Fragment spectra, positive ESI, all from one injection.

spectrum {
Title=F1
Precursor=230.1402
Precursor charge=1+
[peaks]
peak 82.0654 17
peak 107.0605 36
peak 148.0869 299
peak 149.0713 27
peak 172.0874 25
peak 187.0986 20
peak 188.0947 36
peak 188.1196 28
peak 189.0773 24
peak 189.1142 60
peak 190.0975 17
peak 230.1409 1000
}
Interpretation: Likely formula C12H15N5 ([M+H]+, ion C12H16N5+). Estimated probability 0.91. Retention 11.7 min.
Peak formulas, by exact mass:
- 230.1409 C12H16N5+ precursor
- 189.1142 C10H13N4+ (C2H3N lost)
- 187.0986 C10H11N4+ (C2H5N lost)
- 172.0874 C10H10N3+ (C2H6N2 lost)
- 148.0869 C8H10N3+ (C4H6N2 lost)
- 107.0605 C6H7N2+
- 82.0654 C5H8N+
Ranked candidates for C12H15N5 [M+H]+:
- Cc1cc(Nc2cc(C)nc(C)n2)nc(C)n1, p=0.32
- something else, p=0.68

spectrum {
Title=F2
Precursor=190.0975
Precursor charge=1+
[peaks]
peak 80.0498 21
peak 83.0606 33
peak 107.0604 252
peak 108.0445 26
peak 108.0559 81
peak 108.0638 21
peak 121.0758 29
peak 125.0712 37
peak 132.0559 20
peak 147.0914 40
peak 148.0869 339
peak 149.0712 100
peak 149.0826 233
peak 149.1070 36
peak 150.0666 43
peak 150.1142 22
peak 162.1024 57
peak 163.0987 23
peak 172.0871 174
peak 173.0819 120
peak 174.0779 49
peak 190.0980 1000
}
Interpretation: The ion is C10H12N3O+. Estimated probability 1.00. Retention 11.8 min.
Peak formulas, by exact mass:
- 190.0980 C10H12N3O+ precursor
- 174.0779 C10H10N2O+•
- 172.0871 C10H10N3+ (H2O lost)
- 162.1024 C9H12N3+ (CO lost)
- 150.0666 C7H8N3O+ (C3H4 lost)
- 149.0826 C9H11NO+•
- 149.0712 C8H9N2O+ (C2H3N lost)
- 148.0869 C8H10N3+ (C2H2O lost)
- 147.0914 C9H11N2+ (HNCO lost)
- 132.0559 C7H6N3+ (C3H6O lost)
- 125.0712 C6H9N2O+ (C4H3N lost)
- 121.0758 C7H9N2+ (C3H3NO lost)
- 108.0559 C5H6N3+ (C5H6O lost)
- 108.0445 C6H6NO+ (C4H6N2 lost)
- 107.0604 C6H7N2+ (C4H5NO lost)
- 83.0606 C4H7N2+
- 80.0498 C5H6N+

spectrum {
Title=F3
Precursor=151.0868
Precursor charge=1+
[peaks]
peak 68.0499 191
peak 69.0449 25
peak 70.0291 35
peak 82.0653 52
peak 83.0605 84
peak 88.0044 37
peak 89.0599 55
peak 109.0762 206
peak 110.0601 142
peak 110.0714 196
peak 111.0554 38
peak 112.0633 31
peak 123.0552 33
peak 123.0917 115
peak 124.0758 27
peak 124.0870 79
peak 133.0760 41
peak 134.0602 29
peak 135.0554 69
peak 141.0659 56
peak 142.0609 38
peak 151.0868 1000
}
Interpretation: The ion is C8H11N2O+. Estimated probability 0.97. Retention 11.7 min.
Peak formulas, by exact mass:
- 151.0868 C8H11N2O+ precursor
- 135.0554 C7H7N2O+ (CH4 lost)
- 134.0602 C8H8NO+ (NH3 lost)
- 133.0760 C8H9N2+ (H2O lost)
- 124.0758 C7H10NO+ (HCN lost)
- 123.0917 C7H11N2+ (CO lost)
- 123.0552 C6H7N2O+ (C2H4 lost)
- 111.0554 C5H7N2O+ (C3H4 lost)
- 110.0601 C6H8NO+ (C2H3N lost)
- 109.0762 C6H9N2+ (C2H2O lost)
- 83.0605 C4H7N2+ (C4H4O lost)
- 82.0653 C5H8N+ (C3H3NO lost)
- 70.0291 C3H4NO+ (C5H7N lost)
- 69.0449 C3H5N2+ (C5H6O lost)
- 68.0499 C4H6N+ (C4H5NO lost)

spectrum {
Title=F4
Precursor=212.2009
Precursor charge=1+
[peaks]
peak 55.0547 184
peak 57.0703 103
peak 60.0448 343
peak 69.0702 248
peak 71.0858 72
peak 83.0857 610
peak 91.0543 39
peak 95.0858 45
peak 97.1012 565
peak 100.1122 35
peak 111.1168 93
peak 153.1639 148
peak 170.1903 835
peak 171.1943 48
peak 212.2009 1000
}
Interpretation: The ion is C13H26NO+. Estimated probability 1.00. Retention 11.8 min.
Peak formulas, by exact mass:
- 212.2009 C13H26NO+ precursor
- 170.1903 C11H24N+ (C2H2O lost)
- 153.1639 C11H21+ (C2H5NO lost)
- 111.1168 C8H15+
- 100.1122 C6H14N+
- 97.1012 C7H13+
- 95.0858 C7H11+
- 91.0543 C7H7+
- 83.0857 C6H11+
- 71.0858 C5H11+
- 69.0702 C5H9+
- 60.0448 C2H6NO+
- 57.0703 C4H9+
- 55.0547 C4H7+

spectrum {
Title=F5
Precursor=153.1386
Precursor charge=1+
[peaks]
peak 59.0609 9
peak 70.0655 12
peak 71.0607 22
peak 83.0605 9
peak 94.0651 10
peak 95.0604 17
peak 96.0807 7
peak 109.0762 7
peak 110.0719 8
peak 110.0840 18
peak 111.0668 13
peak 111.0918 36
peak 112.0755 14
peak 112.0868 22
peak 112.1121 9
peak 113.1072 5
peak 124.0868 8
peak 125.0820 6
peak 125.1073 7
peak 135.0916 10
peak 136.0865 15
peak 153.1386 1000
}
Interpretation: The ion is C9H17N2+. Estimated probability 0.98. Retention 11.8 min.
Peak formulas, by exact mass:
- 153.1386 C9H17N2+ precursor
- 125.1073 C7H13N2+ (C2H4 lost)
- 113.1072 C6H13N2+ (C3H4 lost)
- 112.1121 C7H14N+ (C2H3N lost)
- 111.0918 C6H11N2+ (C3H6 lost)
- 109.0762 C6H9N2+ (C3H8 lost)
- 96.0807 C6H10N+ (C3H7N lost)
- 95.0604 C5H7N2+ (C4H10 lost)
- 94.0651 C6H8N+ (C3H9N lost)
- 83.0605 C4H7N2+ (C5H10 lost)
- 71.0607 C3H7N2+ (C6H10 lost)
- 70.0655 C4H8N+ (C5H9N lost)
- 59.0609 C2H7N2+ (C7H10 lost)

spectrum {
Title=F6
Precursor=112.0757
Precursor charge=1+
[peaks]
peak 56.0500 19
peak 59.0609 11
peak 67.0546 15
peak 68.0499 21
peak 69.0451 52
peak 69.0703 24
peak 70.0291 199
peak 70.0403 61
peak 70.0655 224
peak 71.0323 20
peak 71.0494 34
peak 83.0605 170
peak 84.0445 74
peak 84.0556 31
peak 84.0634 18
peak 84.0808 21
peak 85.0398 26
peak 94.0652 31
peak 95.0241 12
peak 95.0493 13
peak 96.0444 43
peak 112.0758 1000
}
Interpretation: Likely formula C6H9NO ([M+H]+, ion C6H10NO+). Estimated probability 0.96. Retention 11.7 min.
Peak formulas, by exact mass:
- 112.0758 C6H10NO+ precursor
- 96.0444 C5H6NO+ (CH4 lost)
- 95.0493 C6H7O+ (NH3 lost)
- 94.0652 C6H8N+ (H2O lost)
- 84.0808 C5H10N+ (CO lost)
- 84.0445 C4H6NO+ (C2H4 lost)
- 71.0494 C4H7O+ (C2H3N lost)
- 70.0655 C4H8N+ (C2H2O lost)
- 70.0291 C3H4NO+ (C3H6 lost)
- 69.0703 C5H9+ (HNCO lost)
- 68.0499 C4H6N+ (C2H4O lost)
- 67.0546 C5H7+ (CH3NO lost)
- 56.0500 C3H6N+ (C3H4O lost)
Ranked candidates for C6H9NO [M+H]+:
- N-Vinyl-2-pyrrolidone, C=CN1CCCC1=O, p=0.08
- 2-methyl-3,5-dihydro-2H-pyridin-4-one, CC1CC(=O)CC=N1, p=0.05
- Cc1nc(C)c(C)o1, p=0.04
- 4-[(E)-prop-1-enyl]azetidin-2-one, CC=CC1CC(=O)N1, p=0.03
- something else, p=0.80

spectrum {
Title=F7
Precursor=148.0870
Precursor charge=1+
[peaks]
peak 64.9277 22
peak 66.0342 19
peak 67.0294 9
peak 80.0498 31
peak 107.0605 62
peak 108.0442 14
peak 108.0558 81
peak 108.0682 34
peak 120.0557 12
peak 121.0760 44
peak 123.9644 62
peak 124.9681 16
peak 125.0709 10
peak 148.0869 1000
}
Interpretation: The ion is C8H10N3+. Possibly formed in the source. Estimated probability 1.00. Retention 11.7 min.
Peak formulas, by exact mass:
- 148.0869 C8H10N3+ precursor
- 121.0760 C7H9N2+ (HCN lost)
- 120.0557 C6H6N3+ (C2H4 lost)
- 108.0682 C6H8N2+•
- 108.0558 C5H6N3+ (C3H4 lost)
- 107.0605 C6H7N2+ (C2H3N lost)
- 80.0498 C5H6N+ (C3H4N2 lost)
- 67.0294 C3H3N2+ (C5H7N lost)
- 66.0342 C4H4N+ (C4H6N2 lost)

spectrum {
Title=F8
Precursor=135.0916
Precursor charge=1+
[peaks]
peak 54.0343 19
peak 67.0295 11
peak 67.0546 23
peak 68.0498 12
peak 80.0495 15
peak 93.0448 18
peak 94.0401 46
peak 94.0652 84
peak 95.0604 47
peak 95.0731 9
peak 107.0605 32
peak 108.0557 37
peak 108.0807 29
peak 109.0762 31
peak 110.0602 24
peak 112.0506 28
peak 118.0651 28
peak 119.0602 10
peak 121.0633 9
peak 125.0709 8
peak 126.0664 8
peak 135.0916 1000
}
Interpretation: The ion is C8H11N2+. Estimated probability 0.99. Retention 11.7 min.
Peak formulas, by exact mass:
- 135.0916 C8H11N2+ precursor
- 119.0602 C7H7N2+ (CH4 lost)
- 118.0651 C8H8N+ (NH3 lost)
- 109.0762 C6H9N2+ (C2H2 lost)
- 108.0807 C7H10N+ (HCN lost)
- 107.0605 C6H7N2+ (C2H4 lost)
- 95.0604 C5H7N2+ (C3H4 lost)
- 94.0652 C6H8N+ (C2H3N lost)
- 93.0448 C5H5N2+ (C3H6 lost)
- 80.0495 C5H6N+ (C3H5N lost)
- 68.0498 C4H6N+ (C4H5N lost)
- 67.0546 C5H7+ (C3H4N2 lost)
- 67.0295 C3H3N2+ (C5H8 lost)
- 54.0343 C3H4N+ (C5H7N lost)

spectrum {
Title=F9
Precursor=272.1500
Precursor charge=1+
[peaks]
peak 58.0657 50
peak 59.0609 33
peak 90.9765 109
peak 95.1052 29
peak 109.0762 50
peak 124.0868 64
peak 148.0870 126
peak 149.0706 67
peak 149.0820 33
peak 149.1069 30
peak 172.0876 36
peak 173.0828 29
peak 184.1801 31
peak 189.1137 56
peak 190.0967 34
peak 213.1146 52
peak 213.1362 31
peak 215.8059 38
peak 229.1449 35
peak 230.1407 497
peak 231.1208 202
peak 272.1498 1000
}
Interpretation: The ion is C14H18N5O+. Another ion of the same compound would help confirm this. Estimated probability 0.96. Retention 11.8 min.
Peak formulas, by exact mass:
- 272.1498 C14H18N5O+ precursor
- 230.1407 C12H16N5+ (C2H2O lost)
- 229.1449 C13H17N4+ (HNCO lost)
- 190.0967 C10H12N3O+ (C4H6N2 lost)
- 189.1137 C10H13N4+ (C4H5NO lost)
- 173.0828 C9H9N4+ (C5H9NO lost)
- 172.0876 C10H10N3+
- 149.1069 C9H13N2+
- 149.0820 C7H9N4+
- 149.0706 C8H9N2O+
- 148.0870 C8H10N3+
- 124.0868 C6H10N3+
- 109.0762 C6H9N2+
- 59.0609 C2H7N2+
- 58.0657 C3H8N+

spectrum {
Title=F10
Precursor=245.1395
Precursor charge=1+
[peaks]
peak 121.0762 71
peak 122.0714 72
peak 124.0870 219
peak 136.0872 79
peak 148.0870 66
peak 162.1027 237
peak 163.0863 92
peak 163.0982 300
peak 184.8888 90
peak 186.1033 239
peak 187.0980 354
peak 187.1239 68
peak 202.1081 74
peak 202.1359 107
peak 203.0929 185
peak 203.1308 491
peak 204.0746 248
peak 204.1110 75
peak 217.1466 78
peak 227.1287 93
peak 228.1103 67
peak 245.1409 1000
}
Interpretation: Level 4: C13H16N4O | [M+H]+. Retention 11.8 min.
Peak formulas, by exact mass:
- 245.1409 C13H17N4O+ precursor
- 227.1287 C13H15N4+ (H2O lost)
- 203.0929 C10H11N4O+ (C3H6 lost)
- 187.0980 C10H11N4+ (C3H6O lost)
- 186.1033 C11H12N3+ (C2H5NO lost)
- 163.0982 C8H11N4+ (C5H6O lost)
- 163.0863 C9H11N2O+ (C4H6N2 lost)
- 162.1027 C9H12N3+ (C4H5NO lost)
- 148.0870 C8H10N3+ (C5H7NO lost)
- 136.0872 C7H10N3+
- 124.0870 C6H10N3+
- 122.0714 C6H8N3+
- 121.0762 C7H9N2+

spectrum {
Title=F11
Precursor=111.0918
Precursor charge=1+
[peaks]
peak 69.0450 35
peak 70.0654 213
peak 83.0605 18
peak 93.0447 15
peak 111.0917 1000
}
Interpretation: The ion is C6H11N2+. Estimated probability 1.00. Retention 11.8 min.
Peak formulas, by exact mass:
- 111.0917 C6H11N2+ precursor
- 83.0605 C4H7N2+ (C2H4 lost)
- 70.0654 C4H8N+ (C2H3N lost)
- 69.0450 C3H5N2+ (C3H6 lost)

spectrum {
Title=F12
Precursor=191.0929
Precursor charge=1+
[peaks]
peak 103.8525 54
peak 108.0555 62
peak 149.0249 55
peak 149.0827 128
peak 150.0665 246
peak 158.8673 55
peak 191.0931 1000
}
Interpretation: The ion is C9H11N4O+. Estimated probability 0.97. Retention 11.6 min.
Peak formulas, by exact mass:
- 191.0931 C9H11N4O+ precursor
- 150.0665 C7H8N3O+ (C2H3N lost)
- 149.0827 C7H9N4+ (C2H2O lost)
- 108.0555 C5H6N3+ (C4H5NO lost)

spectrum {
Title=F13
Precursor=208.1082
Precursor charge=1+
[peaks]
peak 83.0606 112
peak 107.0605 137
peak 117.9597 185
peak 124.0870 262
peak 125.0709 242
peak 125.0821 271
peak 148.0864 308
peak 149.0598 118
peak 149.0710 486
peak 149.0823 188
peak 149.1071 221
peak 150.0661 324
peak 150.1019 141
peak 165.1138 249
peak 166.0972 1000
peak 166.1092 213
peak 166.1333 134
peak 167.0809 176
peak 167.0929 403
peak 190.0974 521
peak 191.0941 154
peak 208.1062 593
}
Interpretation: No confident match or formula. Retention 11.8 min.

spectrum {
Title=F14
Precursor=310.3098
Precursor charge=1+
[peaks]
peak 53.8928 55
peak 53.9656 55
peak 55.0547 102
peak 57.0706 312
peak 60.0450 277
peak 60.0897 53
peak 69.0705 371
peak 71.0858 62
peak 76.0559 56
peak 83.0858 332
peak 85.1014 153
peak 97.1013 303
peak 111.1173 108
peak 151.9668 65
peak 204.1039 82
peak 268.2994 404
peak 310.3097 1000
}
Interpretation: The ion is C20H40NO+. Estimated probability 1.00. Retention 11.9 min.
Peak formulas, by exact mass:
- 310.3097 C20H40NO+ precursor
- 268.2994 C18H38N+ (C2H2O lost)
- 111.1173 C8H15+
- 97.1013 C7H13+
- 85.1014 C6H13+
- 83.0858 C6H11+
- 71.0858 C5H11+
- 69.0705 C5H9+
- 60.0450 C2H6NO+
- 57.0706 C4H9+
- 55.0547 C4H7+
Ranked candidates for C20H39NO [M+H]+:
- N-[(Z)-octadec-9-enyl]acetamide, CCCCCCCCC=CCCCCCCCCNC(C)=O, p=0.30
- something else, p=0.70

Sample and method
Source given for the study: C57BL/6N
Mass spectrometer: Q Exactive
Preparation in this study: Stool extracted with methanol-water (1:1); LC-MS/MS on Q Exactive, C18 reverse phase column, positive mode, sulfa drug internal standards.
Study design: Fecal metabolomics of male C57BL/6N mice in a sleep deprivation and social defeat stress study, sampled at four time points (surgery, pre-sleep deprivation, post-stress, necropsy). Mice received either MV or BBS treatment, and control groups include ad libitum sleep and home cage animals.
Material: drinking water
Latitude and longitude as deposited: 42.06 N, 87.67 W
Method: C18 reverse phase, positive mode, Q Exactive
Extract: methanol-water (1:1)
Time: surgery
Dataset: ONR Primary - Stool
Keywords: sleep, GNPS, ONR, Stool, Metabolomics
